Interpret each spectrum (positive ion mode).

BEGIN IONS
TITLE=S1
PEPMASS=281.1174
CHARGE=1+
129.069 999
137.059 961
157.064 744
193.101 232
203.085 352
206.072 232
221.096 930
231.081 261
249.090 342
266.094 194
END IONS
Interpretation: Composition C18H17O3+; not identified further. Retention time: 9.6 min.
Peak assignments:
  129.069 C10H9+
  137.059 C8H9O2+
  157.064 C11H9O+
  193.101 C15H13+ (C3H4O3 lost)
  203.085 C16H11+ (C2H6O3 lost)
  206.072 C15H10O+•
  221.096 C16H13O+ (C2H4O2 lost)
  249.090 C17H13O2+ (CH4O lost)
  266.094 C17H14O3+•

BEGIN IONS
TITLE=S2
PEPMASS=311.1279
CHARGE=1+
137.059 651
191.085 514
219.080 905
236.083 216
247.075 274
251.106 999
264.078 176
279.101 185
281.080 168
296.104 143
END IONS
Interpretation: Composition C19H19O4+; not identified further. Retention time: 9.7 min.
Peak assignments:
  137.059 C8H9O2+
  191.085 C15H11+
  219.080 C16H11O+ (C3H8O3 lost)
  236.083 C16H12O2+•
  247.075 C17H11O2+ (C2H8O2 lost)
  251.106 C17H15O2+ (C2H4O2 lost)
  264.078 C17H12O3+•
  279.101 C18H15O3+ (CH4O lost)
  281.080 C17H13O4+ (C2H6 lost)
  296.104 C18H16O4+•

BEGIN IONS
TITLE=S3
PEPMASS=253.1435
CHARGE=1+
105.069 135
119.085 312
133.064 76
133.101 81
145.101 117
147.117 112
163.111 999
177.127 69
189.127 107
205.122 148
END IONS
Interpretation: Ion C14H21O4+, likely [M+H]+ of C14H20O4; structure open. Retention time: 9.7 min.
Peak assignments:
  105.069 C8H9+
  119.085 C9H11+
  133.064 C9H9O+
  133.101 C10H13+
  145.101 C11H13+
  147.117 C11H15+
  163.111 C11H15O+ (C3H6O3 lost)
  177.127 C12H17O+ (C2H4O3 lost)
  189.127 C13H17O+ (CH2O2 + H2O lost)
  205.122 C13H17O2+ (CH4O2 lost)

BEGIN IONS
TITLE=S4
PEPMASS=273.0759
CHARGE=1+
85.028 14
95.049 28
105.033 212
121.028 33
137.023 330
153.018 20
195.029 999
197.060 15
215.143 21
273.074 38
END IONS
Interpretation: Ion C15H13O5+, likely [M+H]+ of C15H12O5; structure open. Likely class: Benzene and substituted derivatives. Retention time: 9.7 min.
Peak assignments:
  105.033 C7H5O+
  137.023 C7H5O3+
  195.029 C9H7O5+ (C6H6 lost)
  273.074 precursor
Candidates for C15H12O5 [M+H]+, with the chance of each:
  2-(4-benzoyl-3-hydroxyphenoxy)acetic acid, O=C(O)COc1ccc(C(=O)c2ccccc2)c(O)c1 (in silico) 0.18
  1-(2-benzoyl-3,5-dihydroxyphenyl)-2-hydroxyethanone, O=C(CO)c1cc(O)cc(O)c1C(=O)c1ccccc1 0.11
  something else 0.71

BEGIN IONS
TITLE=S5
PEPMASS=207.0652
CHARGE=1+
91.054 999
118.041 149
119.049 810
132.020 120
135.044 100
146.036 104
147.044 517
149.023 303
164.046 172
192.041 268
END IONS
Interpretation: [M+H-H2O]+ of Sinapic acid (C11H12O5); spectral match. COc1cc(C=CC(=O)O)cc(OC)c1O Regioisomers cannot be ruled out by MS2. Belongs to Phenylpropanoids and polyketides > Cinnamic acids and derivatives. Retention time: 9.7 min.
Peak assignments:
  91.054 C7H7+ benzyl/tropylium
  118.041 C8H6O+•
  119.049 C8H7O+ (C3H4O3 lost)
  135.044 C8H7O2+ (C3H4O2 lost)
  146.036 C9H6O2+•
  147.044 C9H7O2+ coumaroyl acylium
  149.023 C8H5O3+ (C3H6O lost)
  164.046 C9H8O3+•
  192.041 C10H8O4+•

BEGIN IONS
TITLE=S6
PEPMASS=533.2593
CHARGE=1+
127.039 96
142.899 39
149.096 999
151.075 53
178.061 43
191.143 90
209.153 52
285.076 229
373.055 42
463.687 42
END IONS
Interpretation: Composition C25H41O12+; not identified further. Retention time: 9.8 min.
Peak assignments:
  127.039 C6H7O3+
  149.096 C10H13O+
  151.075 C9H11O2+
  191.143 C13H19O+
  209.153 C13H21O2+
  285.076 C16H13O5+

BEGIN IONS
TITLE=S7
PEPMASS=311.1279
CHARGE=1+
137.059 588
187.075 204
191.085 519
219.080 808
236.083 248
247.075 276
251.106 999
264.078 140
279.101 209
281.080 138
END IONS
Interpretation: Composition C19H19O4+; not identified further. Retention time: 9.8 min.
Peak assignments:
  137.059 C8H9O2+
  187.075 C12H11O2+
  191.085 C15H11+
  219.080 C16H11O+ (C3H8O3 lost)
  236.083 C16H12O2+•
  247.075 C17H11O2+ (C2H8O2 lost)
  251.106 C17H15O2+ (C2H4O2 lost)
  264.078 C17H12O3+•
  279.101 C18H15O3+ (CH4O lost)
  281.080 C17H13O4+ (C2H6 lost)

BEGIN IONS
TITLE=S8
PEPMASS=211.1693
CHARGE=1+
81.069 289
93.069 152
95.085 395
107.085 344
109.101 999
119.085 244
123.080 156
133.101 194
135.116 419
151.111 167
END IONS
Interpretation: Composition C13H23O2+; not identified further. Retention time: 9.8 min.
Peak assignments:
  81.069 C6H9+
  93.069 C7H9+
  95.085 C7H11+
  107.085 C8H11+
  109.101 C8H13+
  123.080 C8H11O+ (C5H12O lost)
  133.101 C10H13+ (C3H10O2 lost)
  135.116 C10H15+ (C3H8O2 lost)
  151.111 C10H15O+ (C3H8O lost)

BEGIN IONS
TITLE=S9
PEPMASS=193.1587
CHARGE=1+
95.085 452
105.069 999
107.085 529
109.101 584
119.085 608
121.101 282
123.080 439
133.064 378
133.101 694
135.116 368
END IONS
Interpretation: Composition C13H21O+; not identified further. Retention time: 9.8 min.
Peak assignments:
  95.085 C7H11+ (C6H10O lost)
  105.069 C8H9+ (C5H12O lost)
  107.085 C8H11+ (C5H10O lost)
  109.101 C8H13+ (C5H8O lost)
  119.085 C9H11+ (C4H10O lost)
  121.101 C9H13+ (C4H8O lost)
  123.080 C8H11O+ (C5H10 lost)
  133.101 C10H13+ (C3H8O lost)
  135.116 C10H15+ (C3H6O lost)

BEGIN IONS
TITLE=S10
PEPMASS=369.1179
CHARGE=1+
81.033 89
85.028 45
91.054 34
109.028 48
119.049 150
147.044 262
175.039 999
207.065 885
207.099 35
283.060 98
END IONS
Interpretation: Composition C17H21O9+; not identified further. Likely class: Cinnamic acids and derivatives. Retention time: 9.8 min.
Peak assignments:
  81.033 C5H5O+
  85.028 C4H5O2+
  109.028 C6H5O2+
  119.049 C8H7O+
  147.044 C9H7O2+
  175.039 C10H7O3+
  207.065 C11H11O4+
  283.060 C16H11O5+ (CH10O4 lost)

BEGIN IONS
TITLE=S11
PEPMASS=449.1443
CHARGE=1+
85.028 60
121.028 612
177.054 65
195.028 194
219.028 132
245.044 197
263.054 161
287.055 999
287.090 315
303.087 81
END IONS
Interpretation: Ion C22H25O10+, likely [M+H]+ of C22H24O10; structure open. Retention time: 9.8 min.
Peak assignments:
  85.028 C4H5O2+
  121.028 C7H5O2+
  177.054 C10H9O3+
  195.028 C9H7O5+
  219.028 C11H7O5+
  245.044 C13H9O5+
  263.054 C13H11O6+
  287.055 C15H11O6+
  287.090 C16H15O5+

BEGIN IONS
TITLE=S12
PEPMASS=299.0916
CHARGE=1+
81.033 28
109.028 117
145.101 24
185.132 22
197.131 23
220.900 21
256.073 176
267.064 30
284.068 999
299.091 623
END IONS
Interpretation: Ion C17H15O5+, likely [M+H]+ of C17H14O5; structure open. Likely class: Flavonoids. Retention time: 9.8 min.
Peak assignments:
  109.028 C6H5O2+
  256.073 C15H12O4+•
  284.068 C16H12O5+•
  299.091 precursor
Candidates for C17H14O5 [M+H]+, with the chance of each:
  Apigenin dimethyl ether, COc1ccc(-c2cc(=O)c3c(O)cc(OC)cc3o2)cc1 0.12
  something else 0.88

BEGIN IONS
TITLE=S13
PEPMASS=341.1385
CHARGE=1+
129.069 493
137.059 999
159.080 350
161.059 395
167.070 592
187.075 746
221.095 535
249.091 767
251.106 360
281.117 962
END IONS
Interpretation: Composition C20H21O5+; not identified further. Retention time: 9.8 min.
Peak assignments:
  129.069 C10H9+
  137.059 C8H9O2+
  159.080 C11H11O+
  161.059 C10H9O2+
  167.070 C9H11O3+
  187.075 C12H11O2+
  221.095 C16H13O+
  249.091 C17H13O2+ (C3H8O3 lost)
  251.106 C17H15O2+ (C3H6O3 lost)
  281.117 C18H17O3+ (C2H4O2 lost)

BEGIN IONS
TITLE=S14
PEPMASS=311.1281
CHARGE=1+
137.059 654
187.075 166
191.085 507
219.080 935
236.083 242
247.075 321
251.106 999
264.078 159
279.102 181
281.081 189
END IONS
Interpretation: Composition C19H19O4+; not identified further. Retention time: 9.9 min.
Peak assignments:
  137.059 C8H9O2+
  187.075 C12H11O2+
  191.085 C15H11+
  219.080 C16H11O+ (C3H8O3 lost)
  236.083 C16H12O2+•
  247.075 C17H11O2+ (C2H8O2 lost)
  251.106 C17H15O2+ (C2H4O2 lost)
  264.078 C17H12O3+•
  279.102 C18H15O3+ (CH4O lost)

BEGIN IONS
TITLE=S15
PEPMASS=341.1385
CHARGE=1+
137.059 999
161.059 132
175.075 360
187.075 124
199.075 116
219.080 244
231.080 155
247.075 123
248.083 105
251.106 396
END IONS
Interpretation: Composition C20H21O5+; not identified further. Retention time: 9.9 min.
Peak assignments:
  137.059 C8H9O2+
  161.059 C10H9O2+
  175.075 C11H11O2+
  187.075 C12H11O2+
  199.075 C13H11O2+
  219.080 C16H11O+
  231.080 C17H11O+
  247.075 C17H11O2+ (C3H10O3 lost)
  248.083 C17H12O2+•
  251.106 C17H15O2+ (C3H6O3 lost)

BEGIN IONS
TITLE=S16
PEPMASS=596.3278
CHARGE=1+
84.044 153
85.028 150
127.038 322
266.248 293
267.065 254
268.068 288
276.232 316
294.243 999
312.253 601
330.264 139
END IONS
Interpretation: Composition C27H50NO13+; not identified further. Retention time: 9.9 min.
Peak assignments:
  84.044 C4H6NO+
  85.028 C4H5O2+
  127.038 C6H7O3+
  267.065 C16H11O4+
  294.243 C18H32NO2+
  312.253 C18H34NO3+

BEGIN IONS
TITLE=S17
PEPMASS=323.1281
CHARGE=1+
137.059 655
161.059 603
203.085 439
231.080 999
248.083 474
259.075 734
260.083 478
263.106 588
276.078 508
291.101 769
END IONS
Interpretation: Composition C20H19O4+; not identified further. Retention time: 9.9 min.
Peak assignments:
  137.059 C8H9O2+
  161.059 C10H9O2+
  203.085 C16H11+
  231.080 C17H11O+ (C3H8O3 lost)
  248.083 C17H12O2+•
  259.075 C18H11O2+ (C2H8O2 lost)
  260.083 C18H12O2+•
  263.106 C18H15O2+ (C2H4O2 lost)
  276.078 C18H12O3+•
  291.101 C19H15O3+ (CH4O lost)

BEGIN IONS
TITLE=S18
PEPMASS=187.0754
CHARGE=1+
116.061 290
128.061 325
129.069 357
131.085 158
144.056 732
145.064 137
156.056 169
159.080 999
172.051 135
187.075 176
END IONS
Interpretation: Composition C12H11O2+; not identified further. Retention time: 9.9 min.
Peak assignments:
  116.061 C9H8+•
  128.061 C10H8+•
  129.069 C10H9+ (C2H2O2 lost)
  131.085 C10H11+ (C2O2 lost)
  144.056 C10H8O+•
  145.064 C10H9O+ (C2H2O lost)
  156.056 C11H8O+•
  159.080 C11H11O+ (CO lost)
  172.051 C11H8O2+•
  187.075 precursor

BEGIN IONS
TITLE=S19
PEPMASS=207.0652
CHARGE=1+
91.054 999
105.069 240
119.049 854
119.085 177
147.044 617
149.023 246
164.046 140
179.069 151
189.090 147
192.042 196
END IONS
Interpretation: Composition C11H11O4+; not identified further. Likely class: Cinnamic acids and derivatives. Retention time: 9.9 min.
Peak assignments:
  91.054 C7H7+
  105.069 C8H9+
  119.049 C8H7O+ (C3H4O3 lost)
  119.085 C9H11+ (C2O4 lost)
  147.044 C9H7O2+ (C2H4O2 lost)
  149.023 C8H5O3+ (C3H6O lost)
  164.046 C9H8O3+•
  179.069 C10H11O3+ (CO lost)
  192.042 C10H8O4+•

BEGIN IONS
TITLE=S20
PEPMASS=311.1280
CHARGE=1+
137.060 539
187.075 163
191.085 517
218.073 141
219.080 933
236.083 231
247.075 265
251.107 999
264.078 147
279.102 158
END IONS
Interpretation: Composition C19H19O4+; not identified further. Retention time: 9.9 min.
Peak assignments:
  137.060 C8H9O2+
  187.075 C12H11O2+
  191.085 C15H11+
  218.073 C16H10O+•
  219.080 C16H11O+ (C3H8O3 lost)
  236.083 C16H12O2+•
  247.075 C17H11O2+ (C2H8O2 lost)
  251.107 C17H15O2+ (C2H4O2 lost)
  279.102 C18H15O3+ (CH4O lost)

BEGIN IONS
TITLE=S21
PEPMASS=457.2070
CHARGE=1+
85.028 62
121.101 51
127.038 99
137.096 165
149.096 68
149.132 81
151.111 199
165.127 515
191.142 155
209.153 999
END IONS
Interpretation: Composition C22H33O10+; not identified further. Likely class: Fatty Acyls. Retention time: 9.9 min.
Peak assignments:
  85.028 C4H5O2+
  121.101 C9H13+
  127.038 C6H7O3+
  137.096 C9H13O+
  149.096 C10H13O+
  149.132 C11H17+
  151.111 C10H15O+
  165.127 C11H17O+
  191.142 C13H19O+
  209.153 C13H21O2+

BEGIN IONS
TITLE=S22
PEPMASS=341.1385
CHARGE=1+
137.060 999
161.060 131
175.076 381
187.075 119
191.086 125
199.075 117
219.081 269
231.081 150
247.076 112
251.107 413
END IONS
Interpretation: Composition C20H21O5+; not identified further. Retention time: 9.9 min.
Peak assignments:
  137.060 C8H9O2+
  161.060 C10H9O2+
  175.076 C11H11O2+
  187.075 C12H11O2+
  191.086 C15H11+
  199.075 C13H11O2+
  219.081 C16H11O+
Candidates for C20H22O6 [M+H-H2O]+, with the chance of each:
  Dehydrodiconiferyl alcohol, COc1cc(C2Oc3c(OC)cc(C=CCO)cc3C2CO)ccc1O 0.10
  COc1cc(C2Oc3cc(C=CCO)cc(OC)c3C2CO)ccc1O 0.03
  something else 0.87

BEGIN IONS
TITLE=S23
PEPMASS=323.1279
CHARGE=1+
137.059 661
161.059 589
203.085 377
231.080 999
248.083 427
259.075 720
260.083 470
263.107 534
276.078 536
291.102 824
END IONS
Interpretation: Composition C20H19O4+; not identified further. Retention time: 10.0 min.
Peak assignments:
  137.059 C8H9O2+
  161.059 C10H9O2+
  203.085 C16H11+
  231.080 C17H11O+ (C3H8O3 lost)
  259.075 C18H11O2+ (C2H8O2 lost)
  260.083 C18H12O2+•
  263.107 C18H15O2+ (C2H4O2 lost)

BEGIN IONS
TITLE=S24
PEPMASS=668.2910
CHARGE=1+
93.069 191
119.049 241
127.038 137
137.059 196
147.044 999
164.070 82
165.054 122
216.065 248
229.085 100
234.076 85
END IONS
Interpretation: Composition C32H46NO14+; not identified further. Retention time: 10.0 min.
Peak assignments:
  93.069 C7H9+
  119.049 C8H7O+
  127.038 C6H7O3+
  137.059 C8H9O2+
  147.044 C9H7O2+
  164.070 C9H10NO2+
  165.054 C9H9O3+
  216.065 C12H10NO3+
  229.085 C14H13O3+
  234.076 C12H12NO4+

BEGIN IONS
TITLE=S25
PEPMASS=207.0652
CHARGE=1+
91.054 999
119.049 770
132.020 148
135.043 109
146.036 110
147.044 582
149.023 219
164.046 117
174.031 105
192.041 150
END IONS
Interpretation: Composition C11H11O4+; not identified further. Likely class: Cinnamic acids and derivatives. Retention time: 10.0 min.
Peak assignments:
  91.054 C7H7+
  119.049 C8H7O+ (C3H4O3 lost)
  135.043 C8H7O2+ (C3H4O2 lost)
  146.036 C9H6O2+•
  147.044 C9H7O2+ (C2H4O2 lost)
  149.023 C8H5O3+ (C3H6O lost)
  164.046 C9H8O3+•
  174.031 C10H6O3+•
  192.041 C10H8O4+•

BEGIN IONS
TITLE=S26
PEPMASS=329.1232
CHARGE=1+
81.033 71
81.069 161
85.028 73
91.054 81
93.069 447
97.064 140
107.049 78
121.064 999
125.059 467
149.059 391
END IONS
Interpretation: Composition C15H21O8+; not identified further. Likely class: Prenol lipids. Retention time: 10.1 min.
Peak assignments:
  81.033 C5H5O+
  81.069 C6H9+
  85.028 C4H5O2+
  91.054 C7H7+
  93.069 C7H9+
  97.064 C6H9O+
  107.049 C7H7O+
  121.064 C8H9O+
  125.059 C7H9O2+
  149.059 C9H9O2+
Candidates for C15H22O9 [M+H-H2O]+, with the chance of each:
  aucubin, OCC1=CC(O)C2C=COC(OC3OC(CO)C(O)C(O)C3O)C12 0.49
  something else 0.51

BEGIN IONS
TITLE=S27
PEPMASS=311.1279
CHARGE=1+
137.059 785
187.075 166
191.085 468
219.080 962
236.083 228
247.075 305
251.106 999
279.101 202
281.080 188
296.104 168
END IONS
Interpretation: Composition C19H19O4+; not identified further. Retention time: 10.1 min.
Peak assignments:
  137.059 C8H9O2+
  187.075 C12H11O2+
  191.085 C15H11+
  219.080 C16H11O+ (C3H8O3 lost)
  236.083 C16H12O2+•
  247.075 C17H11O2+ (C2H8O2 lost)
  251.106 C17H15O2+ (C2H4O2 lost)
  279.101 C18H15O3+ (CH4O lost)
  281.080 C17H13O4+ (C2H6 lost)

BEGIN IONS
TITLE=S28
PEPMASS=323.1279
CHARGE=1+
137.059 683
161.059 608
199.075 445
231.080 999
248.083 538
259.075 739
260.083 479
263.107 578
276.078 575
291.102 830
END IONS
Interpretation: Composition C20H19O4+; not identified further. Retention time: 10.1 min.
Peak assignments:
  137.059 C8H9O2+
  161.059 C10H9O2+
  199.075 C13H11O2+
  231.080 C17H11O+ (C3H8O3 lost)
  248.083 C17H12O2+•
  259.075 C18H11O2+ (C2H8O2 lost)
  260.083 C18H12O2+•
  263.107 C18H15O2+ (C2H4O2 lost)
  276.078 C18H12O3+•

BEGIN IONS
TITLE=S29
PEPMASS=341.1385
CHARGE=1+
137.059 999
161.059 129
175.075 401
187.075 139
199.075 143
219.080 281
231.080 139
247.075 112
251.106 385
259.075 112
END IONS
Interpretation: Composition C20H21O5+; not identified further. Retention time: 10.1 min.
Peak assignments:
  137.059 C8H9O2+
  161.059 C10H9O2+
  175.075 C11H11O2+
  187.075 C12H11O2+
  199.075 C13H11O2+
  219.080 C16H11O+
  231.080 C17H11O+
  247.075 C17H11O2+ (C3H10O3 lost)
  251.106 C17H15O2+ (C3H6O3 lost)
  259.075 C18H11O2+ (C2H10O3 lost)

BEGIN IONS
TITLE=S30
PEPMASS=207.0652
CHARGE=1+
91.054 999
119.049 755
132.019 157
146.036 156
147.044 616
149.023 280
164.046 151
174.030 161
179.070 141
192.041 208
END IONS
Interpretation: Composition C11H11O4+; not identified further. Likely class: Cinnamic acids and derivatives. Retention time: 10.1 min.
Peak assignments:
  91.054 C7H7+
  119.049 C8H7O+ (C3H4O3 lost)
  146.036 C9H6O2+•
  147.044 C9H7O2+ (C2H4O2 lost)
  149.023 C8H5O3+ (C3H6O lost)
  164.046 C9H8O3+•
  174.030 C10H6O3+•
  179.070 C10H11O3+ (CO lost)
  192.041 C10H8O4+•

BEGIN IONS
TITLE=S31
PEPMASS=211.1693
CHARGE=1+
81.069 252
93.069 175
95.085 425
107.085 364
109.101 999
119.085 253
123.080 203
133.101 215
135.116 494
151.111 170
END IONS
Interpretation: Composition C13H23O2+; not identified further. Retention time: 10.1 min.
Peak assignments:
  81.069 C6H9+
  93.069 C7H9+
  95.085 C7H11+
  107.085 C8H11+
  109.101 C8H13+
  123.080 C8H11O+ (C5H12O lost)
  133.101 C10H13+ (C3H10O2 lost)
  135.116 C10H15+ (C3H8O2 lost)
  151.111 C10H15O+ (C3H8O lost)

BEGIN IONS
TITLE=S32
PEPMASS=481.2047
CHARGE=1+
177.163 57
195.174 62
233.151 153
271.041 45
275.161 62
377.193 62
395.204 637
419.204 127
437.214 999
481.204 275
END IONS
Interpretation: Ion C22H34NaO10+, likely [M+Na]+ of C22H34O10; structure open. Retention time: 10.2 min.
Peak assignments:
  177.163 C13H21+
  195.174 C13H23O+
  233.151 C13H22NaO2+
  271.041 C9H12NaO8+
  275.161 C15H24NaO3+
  377.193 C19H30NaO6+
  395.204 C19H32NaO7+ (C3H2O3 lost)
  437.214 C21H34NaO8+ (CO2 lost)
  481.204 precursor
Candidates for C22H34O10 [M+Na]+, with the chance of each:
  CC1=CC(=O)CC(C)(C)C1CCC(C)OC1OC(COC(=O)CC(=O)O)C(O)C(O)C1O 0.35
  something else 0.65

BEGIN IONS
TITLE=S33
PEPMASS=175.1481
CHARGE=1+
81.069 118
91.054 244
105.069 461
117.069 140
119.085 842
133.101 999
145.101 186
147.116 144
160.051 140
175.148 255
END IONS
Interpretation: Composition C13H19+; not identified further. Retention time: 10.2 min.
Peak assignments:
  81.069 C6H9+ (C7H10 lost)
  91.054 C7H7+ (C6H12 lost)
  105.069 C8H9+ (C5H10 lost)
  117.069 C9H9+ (C4H10 lost)
  119.085 C9H11+ (C4H8 lost)
  133.101 C10H13+ (C3H6 lost)
  145.101 C11H13+ (C2H6 lost)
  147.116 C11H15+ (C2H4 lost)
  175.148 precursor
Candidates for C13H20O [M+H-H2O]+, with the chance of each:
  2,5,5-trimethyl-1,3,6,7-tetrahydronaphthalen-2-ol, CC1(O)CC=C2C(=CCCC2(C)C)C1 0.12
  CC1=CC2=CC(O)CC(C)(C)C2CC1 (in silico) 0.03
  something else 0.85

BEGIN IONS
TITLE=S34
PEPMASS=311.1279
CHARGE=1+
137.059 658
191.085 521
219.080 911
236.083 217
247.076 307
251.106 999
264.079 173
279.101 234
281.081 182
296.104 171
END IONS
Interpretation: Composition C19H19O4+; not identified further. Retention time: 10.2 min.
Peak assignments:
  137.059 C8H9O2+
  191.085 C15H11+
  219.080 C16H11O+ (C3H8O3 lost)
  236.083 C16H12O2+•
  251.106 C17H15O2+ (C2H4O2 lost)
  279.101 C18H15O3+ (CH4O lost)
  296.104 C18H16O4+•

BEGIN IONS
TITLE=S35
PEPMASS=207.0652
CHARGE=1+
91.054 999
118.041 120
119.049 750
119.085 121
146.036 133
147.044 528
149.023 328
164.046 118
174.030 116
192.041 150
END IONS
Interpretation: Composition C11H11O4+; not identified further. Likely class: Cinnamic acids and derivatives. Retention time: 10.2 min.
Peak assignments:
  91.054 C7H7+
  118.041 C8H6O+•
  119.049 C8H7O+ (C3H4O3 lost)
  119.085 C9H11+ (C2O4 lost)
  146.036 C9H6O2+•
  147.044 C9H7O2+ (C2H4O2 lost)
  149.023 C8H5O3+ (C3H6O lost)
  164.046 C9H8O3+•
  174.030 C10H6O3+•
  192.041 C10H8O4+•

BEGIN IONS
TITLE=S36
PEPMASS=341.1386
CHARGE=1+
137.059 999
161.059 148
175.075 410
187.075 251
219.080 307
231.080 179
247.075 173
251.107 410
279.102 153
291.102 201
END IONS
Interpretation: Composition C20H21O5+; not identified further. Retention time: 10.2 min.
Peak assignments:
  137.059 C8H9O2+
  161.059 C10H9O2+
  175.075 C11H11O2+
  187.075 C12H11O2+
  219.080 C16H11O+
  231.080 C17H11O+
  247.075 C17H11O2+ (C3H10O3 lost)
  251.107 C17H15O2+ (C3H6O3 lost)
Candidates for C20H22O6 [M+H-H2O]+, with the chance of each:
  Dehydrodiconiferyl alcohol, COc1cc(C2Oc3c(OC)cc(C=CCO)cc3C2CO)ccc1O 0.10
  COc1cc(C2Oc3cc(C=CCO)cc(OC)c3C2CO)ccc1O 0.03
  something else 0.87

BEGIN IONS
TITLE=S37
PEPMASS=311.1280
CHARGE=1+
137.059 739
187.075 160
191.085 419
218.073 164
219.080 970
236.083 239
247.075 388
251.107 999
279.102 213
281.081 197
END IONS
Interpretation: Composition C19H19O4+; not identified further. Retention time: 10.2 min.
Peak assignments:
  137.059 C8H9O2+
  187.075 C12H11O2+
  191.085 C15H11+
  219.080 C16H11O+ (C3H8O3 lost)
  236.083 C16H12O2+•
  247.075 C17H11O2+ (C2H8O2 lost)
  251.107 C17H15O2+ (C2H4O2 lost)
  281.081 C17H13O4+ (C2H6 lost)

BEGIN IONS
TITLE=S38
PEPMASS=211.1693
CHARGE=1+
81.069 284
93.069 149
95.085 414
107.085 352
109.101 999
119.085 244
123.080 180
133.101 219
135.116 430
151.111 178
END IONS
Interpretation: Composition C13H23O2+; not identified further. Retention time: 10.3 min.
Peak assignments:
  81.069 C6H9+
  93.069 C7H9+
  95.085 C7H11+
  107.085 C8H11+
  109.101 C8H13+
  123.080 C8H11O+ (C5H12O lost)
  133.101 C10H13+ (C3H10O2 lost)
  135.116 C10H15+ (C3H8O2 lost)
  151.111 C10H15O+ (C3H8O lost)

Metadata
Instrument: Orbitrap Fusion
Method: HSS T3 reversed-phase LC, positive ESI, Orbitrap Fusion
Run type: pooled QC
Project: Sorghum Root Metabolomics
MassIVE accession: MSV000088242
